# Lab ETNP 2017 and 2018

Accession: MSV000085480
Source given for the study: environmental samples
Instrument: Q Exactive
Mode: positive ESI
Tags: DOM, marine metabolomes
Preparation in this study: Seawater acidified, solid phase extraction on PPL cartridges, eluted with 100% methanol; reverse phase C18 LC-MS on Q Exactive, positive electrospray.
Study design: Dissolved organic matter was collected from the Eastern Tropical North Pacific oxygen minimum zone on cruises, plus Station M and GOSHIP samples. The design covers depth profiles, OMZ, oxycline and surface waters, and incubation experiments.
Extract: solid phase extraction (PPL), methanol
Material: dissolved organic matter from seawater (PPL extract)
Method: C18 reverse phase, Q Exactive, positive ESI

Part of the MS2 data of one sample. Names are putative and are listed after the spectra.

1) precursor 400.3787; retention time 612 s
281.2477|15%  297.2984|18%  311.2946|100% [C20H39O2+ (loss of C4H11NO)]  400.3807|27% [precursor]
2) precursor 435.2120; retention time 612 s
115.0754|24% [C6H11O2+]  146.9818|28% [C2H5NaO4P+]  154.1230|4%  203.0445|5% [C6H13NaO4P+]  221.0552|14% [C6H15NaO5P+]  321.1440|100% [C12H27NaO6P+]  435.2116|10% [precursor]
3) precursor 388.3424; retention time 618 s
255.2322|10% [C16H31O2+]  269.2477|100% [C17H33O2+]  357.3735|4%  388.3439|27% [precursor]
4) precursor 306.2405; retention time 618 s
81.0700|3% [C6H9+]  109.1009|3% [C8H13+]  167.9937|5%  219.1746|62% [C15H23O+ (loss of C2H10NNaO)]  306.2410|100% [precursor]
5) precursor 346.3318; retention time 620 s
81.0700|1% [C6H9+]  88.0759|9% [C4H10NO+]  109.1013|2% [C8H13+]  118.0863|3% [C5H12NO2+]  122.0813|6% [C4H12NO3+]  298.3109|33% [C19H40NO+ (loss of CH4O2)]  305.2092|19%  328.3214|4% [C20H42NO2+ (loss of H2O)]  346.3322|100% [precursor]
6) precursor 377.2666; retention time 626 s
81.0701|4% [C6H9+]  109.1013|4% [C8H13+]  121.1015|5% [C9H13+]  123.0806|24% [C8H11O+]  133.0648|6% [C9H9O+]  277.0031|4%  289.2506|33% [C18H34NaO+ (loss of C3H4O3)]  315.2676|4%  359.2565|36% [C21H36NaO3+ (loss of H2O)]  377.2674|100% [precursor]
7) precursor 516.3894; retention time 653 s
85.1013|26% [C6H13+]  89.0598|100%  121.0649|57% [C8H9O+]  133.0860|70%  165.0912|49% [C10H13O2+]  209.1171|22% [C12H17O3+]  261.2216|25% [C18H29O+]  305.2477|39%  359.2070|59% [C18H31O7+]  499.3638|27% [C28H51O7+ (loss of NH3)]
8) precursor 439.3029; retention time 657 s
85.1013|9% [C6H13+]  89.0598|31%  90.0631|6%  109.1012|6% [C8H13+]  133.0860|19%  239.1488|8% [C10H23O6+]  240.1533|9%  379.2828|23% [C21H40NaO4+ (loss of C2H4O2)]  422.3554|6%  439.3035|100% [precursor]
9) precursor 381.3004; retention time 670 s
81.0701|31% [C6H9+]  83.0857|28% [C6H11+]  95.0856|56% [C7H11+]  97.1013|23% [C7H13+]  109.1013|100% [C8H13+]  121.1013|24% [C9H13+]  123.1169|47% [C9H15+]  137.0963|21% [C9H13O+]  151.1480|27% [C11H19+]  363.3264|72%
10) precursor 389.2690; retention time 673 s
81.0705|6% [C6H9+]  91.8655|4%  95.0857|8% [C7H11+]  109.1011|6% [C8H13+]  111.0919|14%  121.1014|5% [C9H13+]  123.0807|7% [C8H11O+]  149.0235|100% [C8H5O3+]  167.0342|11% [C8H7O4+]  371.2971|5%
11) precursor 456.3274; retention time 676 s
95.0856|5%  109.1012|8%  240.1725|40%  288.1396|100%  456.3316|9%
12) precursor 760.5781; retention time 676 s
85.1014|16% [C6H13+]  87.0443|12% [C4H7O2+]  89.0599|100% [C4H9O2+]  97.1014|5% [C7H13+]  117.0910|9% [C6H13O2+]  133.0860|51% [C6H13O3+]  177.1124|17% [C8H17O4+]
13) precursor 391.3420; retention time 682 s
85.1014|18% [C6H13+]  89.0599|100%  107.0704|7% [C4H11O3+]  133.0861|36%  149.0235|10%  151.0967|6% [C6H15O4+]  177.1125|6%  195.1229|20% [C8H19O5+]  391.3431|5% [precursor]
14) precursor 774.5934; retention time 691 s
85.1015|18% [C6H13+]  87.0443|13% [C4H7O2+]  89.0599|100% [C4H9O2+]  97.1013|6% [C7H13+]  112.0872|10%  117.0913|11% [C6H13O2+]  130.0861|6%  133.0860|52% [C6H13O3+]  177.1121|16% [C8H17O4+]  299.2945|5% [C19H39O2+]
15) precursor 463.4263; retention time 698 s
149.0237|14%  182.1542|100% [C11H20NO+]  199.1807|33% [C11H23N2O+]  446.3995|7% [C29H52NO2+ (loss of NH3)]  463.4292|6% [precursor]
16) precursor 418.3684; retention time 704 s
91.0544|11% [C7H7+]  93.0700|36% [C7H9+]  95.0856|27% [C7H11+]  109.1014|14% [C8H13+]  119.0855|33% [C9H11+]  136.1122|28% [C9H14N+]  137.0963|22% [C9H13O+]  154.1227|100% [C9H16NO+]  282.2786|16% [C18H36NO+]  418.3695|27% [precursor]
17) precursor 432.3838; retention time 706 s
81.0701|20% [C6H9+]  93.0700|100% [C7H9+]  98.0965|35% [C6H12N+]  107.0856|21% [C8H11+]  110.0965|16% [C7H12N+]  133.1013|83% [C10H13+]  150.1281|17% [C10H16N+]  151.1119|72% [C10H15O+]  168.1384|44% [C10H18NO+]  282.2793|17% [C18H36NO+]
18) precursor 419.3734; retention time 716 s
83.0857|5% [C6H11+]  85.1013|22% [C6H13+]  89.0598|100%  97.1011|5% [C7H13+]  107.0705|7% [C4H11O3+]  133.0860|35%  151.0969|8% [C6H15O4+]  177.1124|7%  195.1226|17% [C8H19O5+]  419.3740|7% [precursor]
19) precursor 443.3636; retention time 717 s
159.0919|9% [C10H11N2+]  160.0759|100% [C10H10NO+]  177.1024|53% [C10H13N2O+]  443.3640|11% [precursor]
20) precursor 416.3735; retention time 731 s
283.2635|78% [C18H35O2+]  297.2790|100% [C19H37O2+]  416.3751|39% [precursor]

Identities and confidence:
1 (400.3787): Ion formula C24H50NO3+; adduct and structure open.
2 (435.2120): C18H37NaO8P+; most likely C18H37O8P as [M+Na]+. No structure assigned.
Candidates for C18H37O8P [M+Na]+, with the chance of each: bis(2-butoxyethyl) 2-(4-oxobutoxy)ethyl phosphate, CCCCOCCOP(=O)(OCCOCCCC)OCCOCCCC=O (0.11); CCCCOCCOP(=O)(OCCOCCCC)OCCOC(=O)CCC (in silico) (0.08); CCCCOCCOP(=O)(OCCOCCCC)OCCOC(=O)C(C)C (in silico) (0.03); something else (0.78)
3 (388.3424): Ion formula C22H46NO4+; adduct and structure open.
4 (306.2405): Ion formula C17H33NNaO2+; adduct and structure open. This ion alone may not settle the call.
5 (346.3318): Ion formula C20H44NO3+; adduct and structure open. Class: Organonitrogen compounds. (p = 1.00).
Candidates for C20H44NO3 [M]+, with the chance of each: CCCCCCCCCCCCCCCC[N+](O)(CCO)CCO (in silico) (0.18); something else (0.82)
6 (377.2666): C21H38NaO4+; most likely C21H38O4 as [M+Na]+. No structure assigned.
Candidates for C21H38O4 [M+Na]+, with the chance of each: Rioprostil, CCCCC(C)(O)CC=CC1C(O)CC(=O)C1CCCCCCCO (0.12); CCCCC(CC)CC(C)=CC1(CC)CC(CC)C(CC(=O)O)OO1 (0.06); something else (0.82)
7 (516.3894): Ion formula C28H54NO7+; adduct and structure open. Class: Benzene and substituted derivatives. (p = 1.00)
8 (439.3029): C23H44NaO6+; most likely C23H44O6 as [M+Na]+. No structure assigned.
9 (381.3004): Ion formula C23H41O4+; adduct and structure open. (p = 0.93)
10 (389.2690): Ion formula C24H37O4+; adduct and structure open. (p = 0.99).
Candidates for C24H36O4 [M+H]+, with the chance of each: 2-O-(2-cyclohexylethyl) 1-O-octyl benzene-1,2-dicarboxylate, CCCCCCCCOC(=O)c1ccccc1C(=O)OCCC1CCCCC1 (0.11); 2-O-(2-ethylcyclohexyl) 1-O-octyl benzene-1,2-dicarboxylate, CCCCCCCCOC(=O)c1ccccc1C(=O)OC1CCCCC1CC (0.06); CCCCC(CC)COC(=O)c1ccccc1C(=O)OCCC1CCCCC1 (0.06); something else (0.77)
11 (456.3274): No annotation.
12 (760.5781): C38H82NO13+; most likely C38H78O13 as [M+NH4]+. No structure assigned.
Candidates for C38H78O13 [M+NH4]+, with the chance of each: CCCCCCCCCCCCCCOCCOCCOCCOCCOCCOCCOCCOCCOCCOCCOCCOCCO (0.30); something else (0.70)
13 (391.3420): Ion formula C22H47O5+; adduct and structure open.
14 (774.5934): C39H84NO13+; most likely C39H80O13 as [M+NH4]+. No structure assigned. Class: Organooxygen compounds. (p = 0.98).
Candidates for C39H80O13 [M+NH4]+, with the chance of each: CCCCCCCCCCCCCCCOCCOCCOCCOCCOCCOCCOCCOCCOCCOCCOCCOCCO (0.49); something else (0.51)
15 (463.4263): Ion formula C29H55N2O2+; adduct and structure open. (p = 0.99)
16 (418.3684): Tentative composition C27H48NO2+. (p = 0.60)
17 (432.3838): C28H50NO2+; most likely C28H49NO2 as [M+H]+. No structure assigned.
18 (419.3734): Ion formula C24H51O5+; adduct and structure open.
19 (443.3636): C28H47N2O2+; most likely C28H46N2O2 as [M+H]+. No structure assigned. (p = 0.98)
20 (416.3735): Ion formula C24H50NO4+; adduct and structure open. (p = 0.98)
